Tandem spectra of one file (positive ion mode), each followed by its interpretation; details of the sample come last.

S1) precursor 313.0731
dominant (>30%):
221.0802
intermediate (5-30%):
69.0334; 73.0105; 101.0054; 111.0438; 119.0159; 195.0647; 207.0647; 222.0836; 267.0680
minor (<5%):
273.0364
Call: The ion is C14H17O6S+. Likely class: Benzopyrans. tR 189 s.
Peak assignments: 267.0680 C13H15O4S+; 221.0802 C12H13O4+; 207.0647 C11H11O4+; 195.0647 C10H11O4+; 119.0159 C4H7O2S+; 111.0438 C6H7O2+; 101.0054 C4H5OS+; 73.0105 C3H5S+; 69.0334 C4H5O+

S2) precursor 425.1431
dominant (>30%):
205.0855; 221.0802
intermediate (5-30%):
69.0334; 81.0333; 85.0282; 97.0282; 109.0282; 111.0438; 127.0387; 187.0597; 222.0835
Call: The ion is C20H25O10+. tR 207 s.
Peak assignments: 221.0802 C12H13O4+; 205.0855 C12H13O3+; 187.0597 C8H11O5+; 127.0387 C6H7O3+; 111.0438 C6H7O2+; 109.0282 C6H5O2+; 97.0282 C5H5O2+; 85.0282 C4H5O2+; 81.0333 C5H5O+; 69.0334 C4H5O+

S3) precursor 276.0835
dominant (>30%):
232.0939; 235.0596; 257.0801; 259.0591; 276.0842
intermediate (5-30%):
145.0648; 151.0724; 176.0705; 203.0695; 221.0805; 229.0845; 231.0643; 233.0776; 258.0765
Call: The ion is C12H15NNaO5+. tR 188 s.
Peak assignments: 276.0842 C12H15NNaO5+ (precursor); 235.0596 C12H11O5+; 233.0776 C11H14NaO4+; 232.0939 C11H15NNaO3+; 221.0805 C12H13O4+; 203.0695 C12H11O3+; 176.0705 C10H10NO2+; 151.0724 C7H12NaO2+; 145.0648 C10H9O+

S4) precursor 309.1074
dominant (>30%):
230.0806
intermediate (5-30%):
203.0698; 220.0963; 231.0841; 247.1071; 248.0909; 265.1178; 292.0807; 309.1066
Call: The ion is C14H17N2O6+. tR 213 s.
Peak assignments: 309.1066 C14H17N2O6+ (precursor); 292.0807 C14H14NO6+; 265.1178 C13H17N2O4+; 248.0909 C13H14NO4+; 247.1071 C13H15N2O3+; 230.0806 C13H12NO3+; 220.0963 C12H14NO3+; 203.0698 C12H11O3+

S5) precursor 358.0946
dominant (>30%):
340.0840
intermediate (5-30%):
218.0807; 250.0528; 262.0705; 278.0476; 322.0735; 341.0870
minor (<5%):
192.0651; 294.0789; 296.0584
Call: C15H20NO7S+ fits the precursor and fragments; [M+H]+ of C15H19NO7S. Structure not assigned. tR 201 s.
Peak assignments: 340.0840 C15H18NO6S+; 322.0735 C15H16NO5S+; 296.0584 C13H14NO5S+; 294.0789 C14H16NO4S+; 278.0476 C13H12NO4S+; 262.0705 C13H12NO5+; 250.0528 C12H12NO3S+; 218.0807 C12H12NO3+; 192.0651 C10H10NO3+

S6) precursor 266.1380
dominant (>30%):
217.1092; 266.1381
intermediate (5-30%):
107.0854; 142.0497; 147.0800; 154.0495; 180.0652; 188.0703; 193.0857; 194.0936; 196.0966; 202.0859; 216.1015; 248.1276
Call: The ion is C14H20NO4+. tR 202 s.
Peak assignments: 266.1381 C14H20NO4+ (precursor); 248.1276 C14H18NO3+; 217.1092 C13H15NO2+•; 216.1015 C13H14NO2+; 202.0859 C12H12NO2+; 196.0966 C10H14NO3+; 194.0936 C11H14O3+•; 193.0857 C11H13O3+; 188.0703 C11H10NO2+; 180.0652 C9H10NO3+; 154.0495 C7H8NO3+; 147.0800 C10H11O+; 142.0497 C6H8NO3+; 107.0854 C8H11+

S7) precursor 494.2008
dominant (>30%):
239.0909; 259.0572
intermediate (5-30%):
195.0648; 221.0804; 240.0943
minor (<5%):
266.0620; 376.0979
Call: Ion C24H32NO10+, likely [2M+NH4]+ of C12H14O5; structure open. Another ion of the same compound would help confirm this. tR 211 s.
Peak assignments: 239.0909 C12H15O5+; 221.0804 C12H13O4+; 195.0648 C10H11O4+

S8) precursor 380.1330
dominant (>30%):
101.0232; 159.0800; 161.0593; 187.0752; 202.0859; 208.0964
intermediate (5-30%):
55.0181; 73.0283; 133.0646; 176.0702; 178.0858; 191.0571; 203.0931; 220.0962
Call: The ion is C18H22NO8+. tR 194 s.
Peak assignments: 220.0962 C12H14NO3+; 208.0964 C11H14NO3+; 203.0931 C12H13NO2+•; 202.0859 C12H12NO2+; 191.0571 C10H9NO3+•; 187.0752 C12H11O2+; 178.0858 C10H12NO2+; 176.0702 C10H10NO2+; 161.0593 C10H9O2+; 159.0800 C11H11O+; 133.0646 C9H9O+; 101.0232 C4H5O3+; 73.0283 C3H5O2+; 55.0181 C3H3O+

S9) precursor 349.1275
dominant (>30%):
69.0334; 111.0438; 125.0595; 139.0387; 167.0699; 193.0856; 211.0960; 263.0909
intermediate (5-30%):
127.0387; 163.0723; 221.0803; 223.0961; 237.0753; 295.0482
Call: The ion is C18H21O7+. tR 216 s.
Peak assignments: 263.0909 C14H15O5+; 237.0753 C12H13O5+; 223.0961 C12H15O4+; 221.0803 C12H13O4+; 211.0960 C11H15O4+; 193.0856 C11H13O3+; 167.0699 C9H11O3+; 139.0387 C7H7O3+; 127.0387 C6H7O3+; 125.0595 C7H9O2+; 111.0438 C6H7O2+; 69.0334 C4H5O+

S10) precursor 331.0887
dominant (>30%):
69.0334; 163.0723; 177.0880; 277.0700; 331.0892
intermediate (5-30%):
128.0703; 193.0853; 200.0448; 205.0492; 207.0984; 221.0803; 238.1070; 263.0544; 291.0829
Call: The ion is C14H16N2NaO6+. Another ion of the same compound would help confirm this. tR 214 s.
Peak assignments: 331.0892 C14H16N2NaO6+ (precursor); 291.0829 C13H16NaO6+; 277.0700 C14H13O6+; 263.0544 C13H11O6+; 238.1070 C12H16NO4+; 221.0803 C12H13O4+; 205.0492 C11H9O4+; 200.0448 C10H9NaO3+•; 193.0853 C11H13O3+; 163.0723 C8H12NaO2+; 128.0703 C6H10NO2+; 69.0334 C4H5O+

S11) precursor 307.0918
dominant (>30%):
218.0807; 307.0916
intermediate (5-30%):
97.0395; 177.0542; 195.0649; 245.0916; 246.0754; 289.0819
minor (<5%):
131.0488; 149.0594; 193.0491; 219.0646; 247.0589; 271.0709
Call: The ion is C14H15N2O6+. tR 199 s.
Peak assignments: 307.0916 C14H15N2O6+ (precursor); 289.0819 C14H13N2O5+; 271.0709 C14H11N2O4+; 247.0589 C13H11O5+; 246.0754 C13H12NO4+; 245.0916 C13H13N2O3+; 219.0646 C12H11O4+; 218.0807 C12H12NO3+; 195.0649 C10H11O4+; 193.0491 C10H9O4+; 177.0542 C10H9O3+; 149.0594 C9H9O2+; 131.0488 C9H7O+; 97.0395 C4H5N2O+

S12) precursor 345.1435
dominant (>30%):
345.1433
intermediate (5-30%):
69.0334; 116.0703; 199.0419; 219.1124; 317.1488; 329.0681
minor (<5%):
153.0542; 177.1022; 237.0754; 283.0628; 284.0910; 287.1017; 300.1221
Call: Best ion formula, uncertain: C18H21N2O5+. tR 213 s.
Peak assignments: 345.1433 C18H21N2O5+ (precursor); 317.1488 C17H21N2O4+; 300.1221 C17H18NO4+; 287.1017 C15H15N2O4+; 284.0910 C16H14NO4+; 237.0754 C12H13O5+; 219.1124 C12H15N2O2+; 177.1022 C10H13N2O+; 153.0542 C8H9O3+; 116.0703 C5H10NO2+; 69.0334 C4H5O+

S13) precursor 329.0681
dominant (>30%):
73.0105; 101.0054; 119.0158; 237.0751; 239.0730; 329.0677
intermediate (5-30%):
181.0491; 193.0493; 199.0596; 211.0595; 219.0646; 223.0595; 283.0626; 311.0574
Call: The ion is C14H17O7S+. tR 192 s.
Peak assignments: 329.0677 C14H17O7S+ (precursor); 311.0574 C14H15O6S+; 283.0626 C13H15O5S+; 239.0730 C12H15O3S+; 237.0751 C12H13O5+; 223.0595 C11H11O5+; 219.0646 C12H11O4+; 211.0595 C10H11O5+; 199.0596 C9H11O5+; 193.0493 C10H9O4+; 181.0491 C9H9O4+; 119.0158 C4H7O2S+; 101.0054 C4H5OS+; 73.0105 C3H5S+

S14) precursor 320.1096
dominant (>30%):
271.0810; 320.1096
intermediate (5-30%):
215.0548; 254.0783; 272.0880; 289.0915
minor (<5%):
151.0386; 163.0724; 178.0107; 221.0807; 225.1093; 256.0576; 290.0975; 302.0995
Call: Ion C14H19NNaO6+, likely [M+Na]+ of C14H19NO6; structure open. tR 185 s.
Candidates for C14H19NO6 [M+Na]+, with the chance of each: Triticone E, CCC=C1C=CC(=O)C(O)C12C(=O)N(OC)C(C)(O)C2O 18%; other 82%
Peak assignments: 320.1096 C14H19NNaO6+ (precursor); 302.0995 C14H17NNaO5+; 289.0915 C13H16NNaO5+•; 272.0880 C13H15NNaO4+; 221.0807 C12H13O4+; 215.0548 C9H11O6+; 178.0107 C6H5NNaO4+; 163.0724 C8H12NaO2+; 151.0386 C8H7O3+

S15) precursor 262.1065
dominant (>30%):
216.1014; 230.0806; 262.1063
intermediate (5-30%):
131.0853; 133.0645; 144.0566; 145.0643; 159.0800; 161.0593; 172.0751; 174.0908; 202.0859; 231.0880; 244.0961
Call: The ion is C14H16NO4+. tR 190 s.
Peak assignments: 262.1063 C14H16NO4+ (precursor); 244.0961 C14H14NO3+; 231.0880 C13H13NO3+•; 230.0806 C13H12NO3+; 216.1014 C13H14NO2+; 202.0859 C12H12NO2+; 174.0908 C11H12NO+; 172.0751 C11H10NO+; 161.0593 C10H9O2+; 159.0800 C11H11O+; 145.0643 C10H9O+; 144.0566 C10H8O+•; 133.0645 C9H9O+; 131.0853 C10H11+

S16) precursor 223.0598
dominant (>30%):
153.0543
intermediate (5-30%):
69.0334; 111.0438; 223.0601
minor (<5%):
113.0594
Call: Ion C11H11O5+, likely [M+H]+ of C11H10O5; structure open. tR 198 s.
Peak assignments: 223.0601 C11H11O5+ (precursor); 153.0543 C8H9O3+; 111.0438 C6H7O2+; 69.0334 C4H5O+

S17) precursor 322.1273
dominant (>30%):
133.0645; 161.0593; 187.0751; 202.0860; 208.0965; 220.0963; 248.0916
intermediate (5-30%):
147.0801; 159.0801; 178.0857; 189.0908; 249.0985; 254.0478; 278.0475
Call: The ion is C16H20NO6+. tR 196 s.
Peak assignments: 249.0985 C13H15NO4+•; 248.0916 C13H14NO4+; 220.0963 C12H14NO3+; 208.0965 C11H14NO3+; 202.0860 C12H12NO2+; 189.0908 C12H13O2+; 187.0751 C12H11O2+; 178.0857 C10H12NO2+; 161.0593 C10H9O2+; 159.0801 C11H11O+; 147.0801 C10H11O+; 133.0645 C9H9O+

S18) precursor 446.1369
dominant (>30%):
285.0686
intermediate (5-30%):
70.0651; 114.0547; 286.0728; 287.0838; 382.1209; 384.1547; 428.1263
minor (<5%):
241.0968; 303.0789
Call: C21H24N3O6S+ fits the precursor and fragments; [M+H]+ of C21H23N3O6S. Structure not assigned. tR 187 s.
Peak assignments: 428.1263 C21H22N3O5S+; 384.1547 C20H22N3O5+; 382.1209 C20H20N3O3S+; 303.0789 C15H15N2O3S+; 287.0838 C15H15N2O2S+; 285.0686 C15H13N2O2S+; 241.0968 C14H13N2O2+; 114.0547 C5H8NO2+; 70.0651 C4H8N+

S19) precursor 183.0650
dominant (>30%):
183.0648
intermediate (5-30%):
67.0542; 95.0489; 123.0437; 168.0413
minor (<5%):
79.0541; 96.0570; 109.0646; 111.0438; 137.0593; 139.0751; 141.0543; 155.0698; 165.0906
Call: The ion is C9H11O4+. tR 197 s.
Peak assignments: 183.0648 C9H11O4+ (precursor); 168.0413 C8H8O4+•; 155.0698 C8H11O3+; 141.0543 C7H9O3+; 139.0751 C8H11O2+; 137.0593 C8H9O2+; 123.0437 C7H7O2+; 111.0438 C6H7O2+; 109.0646 C7H9O+; 95.0489 C6H7O+; 79.0541 C6H7+; 67.0542 C5H7+

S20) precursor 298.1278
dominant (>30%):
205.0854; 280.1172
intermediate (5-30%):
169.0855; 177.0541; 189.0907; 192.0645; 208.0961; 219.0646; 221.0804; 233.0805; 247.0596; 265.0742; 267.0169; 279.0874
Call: The ion is C14H20NO6+. tR 207 s.
Peak assignments: 280.1172 C14H18NO5+; 233.0805 C13H13O4+; 221.0804 C12H13O4+; 219.0646 C12H11O4+; 208.0961 C11H14NO3+; 205.0854 C12H13O3+; 192.0645 C10H10NO3+; 189.0907 C12H13O2+; 177.0541 C10H9O3+; 169.0855 C9H13O3+

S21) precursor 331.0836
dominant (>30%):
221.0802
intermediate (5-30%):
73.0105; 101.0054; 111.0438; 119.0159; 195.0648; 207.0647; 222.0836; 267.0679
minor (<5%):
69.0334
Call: Best ion formula, uncertain: C14H19O7S+. tR 189 s.
Peak assignments: 267.0679 C13H15O4S+; 221.0802 C12H13O4+; 207.0647 C11H11O4+; 195.0648 C10H11O4+; 119.0159 C4H7O2S+; 111.0438 C6H7O2+; 101.0054 C4H5OS+; 73.0105 C3H5S+; 69.0334 C4H5O+

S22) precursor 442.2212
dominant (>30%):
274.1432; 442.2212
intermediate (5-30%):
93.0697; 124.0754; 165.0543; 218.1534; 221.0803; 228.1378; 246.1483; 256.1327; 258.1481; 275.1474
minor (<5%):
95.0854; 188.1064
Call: The ion is C25H32NO6+. tR 213 s.
Peak assignments: 442.2212 C25H32NO6+ (precursor); 274.1432 C16H20NO3+; 258.1481 C16H20NO2+; 256.1327 C16H18NO2+; 246.1483 C15H20NO2+; 228.1378 C15H18NO+; 221.0803 C12H13O4+; 218.1534 C14H20NO+; 188.1064 C12H14NO+; 165.0543 C9H9O3+; 124.0754 C7H10NO+; 95.0854 C7H11+; 93.0697 C7H9+

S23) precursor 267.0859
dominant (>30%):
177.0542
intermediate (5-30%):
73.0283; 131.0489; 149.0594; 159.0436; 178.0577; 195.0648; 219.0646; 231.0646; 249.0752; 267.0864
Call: The ion is C13H15O6+. tR 194 s.
Peak assignments: 267.0864 C13H15O6+ (precursor); 249.0752 C13H13O5+; 231.0646 C13H11O4+; 219.0646 C12H11O4+; 195.0648 C10H11O4+; 177.0542 C10H9O3+; 159.0436 C10H7O2+; 149.0594 C9H9O2+; 131.0489 C9H7O+; 73.0283 C3H5O2+

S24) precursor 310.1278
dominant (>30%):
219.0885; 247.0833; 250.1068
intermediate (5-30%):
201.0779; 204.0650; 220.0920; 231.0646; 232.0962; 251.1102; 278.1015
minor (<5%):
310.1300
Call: Ion C15H20NO6+, likely [M+H]+ of C15H19NO6; structure open. tR 188 s.
Peak assignments: 310.1300 C15H20NO6+ (precursor); 278.1015 C14H16NO5+; 250.1068 C13H16NO4+; 247.0833 C13H13NO4+•; 232.0962 C13H14NO3+; 231.0646 C13H11O4+; 219.0885 C12H13NO3+•; 204.0650 C11H10NO3+

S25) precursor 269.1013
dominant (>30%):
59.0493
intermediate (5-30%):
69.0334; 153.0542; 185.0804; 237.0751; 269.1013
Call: The ion is C13H17O6+. tR 209 s.
Peak assignments: 269.1013 C13H17O6+ (precursor); 237.0751 C12H13O5+; 185.0804 C9H13O4+; 153.0542 C8H9O3+; 69.0334 C4H5O+; 59.0493 C3H7O+

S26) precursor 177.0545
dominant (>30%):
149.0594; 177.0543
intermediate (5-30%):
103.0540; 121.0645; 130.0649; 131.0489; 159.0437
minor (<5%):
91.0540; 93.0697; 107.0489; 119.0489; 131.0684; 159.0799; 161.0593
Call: The ion is C10H9O3+. tR 215 s.
Peak assignments: 177.0543 C10H9O3+ (precursor); 159.0437 C10H7O2+; 149.0594 C9H9O2+; 131.0489 C9H7O+; 121.0645 C8H9O+; 119.0489 C8H7O+; 107.0489 C7H7O+; 103.0540 C8H7+; 93.0697 C7H9+; 91.0540 C7H7+

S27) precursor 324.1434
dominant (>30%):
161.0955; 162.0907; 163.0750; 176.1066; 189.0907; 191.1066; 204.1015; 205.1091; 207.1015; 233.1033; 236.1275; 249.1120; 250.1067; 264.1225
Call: The ion is C16H22NO6+. tR 181 s.
Peak assignments: 264.1225 C14H18NO4+; 250.1067 C13H16NO4+; 249.1120 C14H17O4+; 236.1275 C13H18NO3+; 233.1033 C13H15NO3+•; 207.1015 C12H15O3+; 205.1091 C12H15NO2+•; 204.1015 C12H14NO2+; 191.1066 C12H15O2+; 189.0907 C12H13O2+; 176.1066 C11H14NO+; 163.0750 C10H11O2+; 162.0907 C10H12NO+; 161.0955 C11H13O+

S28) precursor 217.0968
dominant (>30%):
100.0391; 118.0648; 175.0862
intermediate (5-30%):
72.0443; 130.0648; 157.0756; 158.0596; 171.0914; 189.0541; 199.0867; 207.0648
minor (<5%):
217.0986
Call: The ion is C12H13N2O2+. Likely class: Indoles and derivatives. tR 183 s.
Peak assignments: 217.0986 C12H13N2O2+ (precursor); 199.0867 C12H11N2O+; 175.0862 C10H11N2O+; 171.0914 C11H11N2+; 158.0596 C10H8NO+; 157.0756 C10H9N2+; 130.0648 C9H8N+; 118.0648 C8H8N+; 100.0391 C4H6NO2+; 72.0443 C3H6NO+

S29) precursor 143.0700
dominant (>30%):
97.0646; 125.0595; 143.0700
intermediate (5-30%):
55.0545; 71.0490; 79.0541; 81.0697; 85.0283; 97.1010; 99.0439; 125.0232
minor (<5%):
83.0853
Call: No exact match. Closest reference: Phloroglucinol, Oc1cc(O)cc(O)c1 ([M+H]+ 127.0390), shifted by +16.0313 (+CH4). Ion C7H11O3+, neutral C7H10O3. Treat the relationship as a lead only. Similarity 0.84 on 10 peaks. tR 215 s.
Peak assignments: 143.0700 C7H11O3+ (precursor); 125.0595 C7H9O2+; 99.0439 C5H7O2+; 97.0646 C6H9O+; 85.0283 C4H5O2+; 71.0490 C4H7O+

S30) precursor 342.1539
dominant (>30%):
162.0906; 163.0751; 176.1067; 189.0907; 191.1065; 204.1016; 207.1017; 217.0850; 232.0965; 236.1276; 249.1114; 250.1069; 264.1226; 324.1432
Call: The ion is C16H24NO7+. tR 185 s.
Peak assignments: 324.1432 C16H22NO6+; 264.1226 C14H18NO4+; 250.1069 C13H16NO4+; 249.1114 C14H17O4+; 236.1276 C13H18NO3+; 232.0965 C13H14NO3+; 217.0850 C13H13O3+; 207.1017 C12H15O3+; 204.1016 C12H14NO2+; 191.1065 C12H15O2+; 189.0907 C12H13O2+; 176.1067 C11H14NO+; 163.0751 C10H11O2+; 162.0906 C10H12NO+

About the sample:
Organism: Alternaria
MS platform: Q Exactive
This injection: method: C18 reverse phase, positive ESI, Q Exactive; extract: ethyl acetate; material: fungal culture extract; time: 3 weeks
Title: Chemical and Genetic Fungal Diversity
